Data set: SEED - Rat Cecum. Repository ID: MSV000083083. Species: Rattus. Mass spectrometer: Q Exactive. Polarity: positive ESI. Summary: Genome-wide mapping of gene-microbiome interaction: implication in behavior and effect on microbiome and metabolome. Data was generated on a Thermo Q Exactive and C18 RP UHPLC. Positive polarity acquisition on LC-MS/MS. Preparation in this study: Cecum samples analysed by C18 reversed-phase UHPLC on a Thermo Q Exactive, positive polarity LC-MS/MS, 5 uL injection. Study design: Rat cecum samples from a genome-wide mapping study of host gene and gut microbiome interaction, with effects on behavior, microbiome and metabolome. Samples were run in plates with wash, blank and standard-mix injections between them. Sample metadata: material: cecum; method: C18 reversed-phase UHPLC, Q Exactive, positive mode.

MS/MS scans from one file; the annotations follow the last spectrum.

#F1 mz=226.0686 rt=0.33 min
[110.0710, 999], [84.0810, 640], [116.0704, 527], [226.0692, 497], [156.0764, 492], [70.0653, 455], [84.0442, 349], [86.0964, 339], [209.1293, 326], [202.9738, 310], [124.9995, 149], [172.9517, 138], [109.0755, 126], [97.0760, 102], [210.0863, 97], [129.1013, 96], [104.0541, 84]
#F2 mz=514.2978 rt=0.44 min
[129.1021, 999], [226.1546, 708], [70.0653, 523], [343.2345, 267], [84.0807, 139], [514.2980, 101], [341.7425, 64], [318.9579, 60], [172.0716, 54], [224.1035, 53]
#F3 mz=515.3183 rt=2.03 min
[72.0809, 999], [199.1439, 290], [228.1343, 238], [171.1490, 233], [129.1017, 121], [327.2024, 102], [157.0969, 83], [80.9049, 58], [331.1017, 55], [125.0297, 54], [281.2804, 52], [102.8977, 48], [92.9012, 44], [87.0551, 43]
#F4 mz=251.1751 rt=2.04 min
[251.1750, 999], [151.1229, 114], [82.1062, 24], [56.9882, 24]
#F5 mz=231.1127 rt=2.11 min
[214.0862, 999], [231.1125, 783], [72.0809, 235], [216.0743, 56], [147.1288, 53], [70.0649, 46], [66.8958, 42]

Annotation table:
F1 (226.0686): The ion is C8H13NNaO5+. This ion alone may not settle the call.
Annotated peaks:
- 70.0653 C4H8N+ (loss of C4H5NaO5)
- 84.0442 C4H6NO+ (loss of C4H7NaO4)
- 84.0810 C5H10N+ (loss of C3H3NaO5)
- 86.0964 C5H12N+ (loss of C3HNaO5)
- 116.0704 C5H10NO2+ (loss of C3H3NaO3)
- 226.0692 precursor
F2 (514.2978): Likely formula C22H39N7O7 ([M+H]+, ion C22H40N7O7+).
Annotated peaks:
- 70.0653 C4H8N+
- 84.0807 C5H10N+
- 129.1021 C6H13N2O+
- 172.0716 C6H10N3O3+
- 224.1035 C10H14N3O3+
- 226.1546 C11H20N3O2+
- 343.2345 C16H31N4O4+ (loss of C6H9N3O3)
- 514.2980 precursor
Possible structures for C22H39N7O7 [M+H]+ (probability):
- CC(C)C(NC(=O)C(CCCCN)NC(=O)C1CCCN1C(=O)C(CC(N)=O)NC(=O)CN)C(=O)O (in silico): 0.17
- none of these: 0.83
F3 (515.3183): Likely formula C23H42N6O7 ([M+H]+, ion C23H43N6O7+).
Annotated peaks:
- 72.0809 C4H10N+
- 87.0551 C3H7N2O+
- 129.1017 C6H13N2O+
- 157.0969 C7H13N2O2+
- 171.1490 C9H19N2O+
- 199.1439 C10H19N2O2+
- 228.1343 C10H18N3O3+
- 327.2024 C15H27N4O4+ (loss of C8H16N2O3)
F4 (251.1751): The ion is C14H23N2O2+.
Annotated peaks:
- 151.1229 C9H15N2+ (loss of C5H8O2)
- 251.1750 precursor
F5 (231.1127): Likely formula C13H14N2O2 ([M+H]+, ion C13H15N2O2+). (p = 0.94).
Annotated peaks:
- 70.0649 C4H8N+ (loss of C9H7NO2)
- 72.0809 C4H10N+ (loss of C9H5NO2)
- 214.0862 C13H12NO2+ (loss of NH3)
- 231.1125 precursor
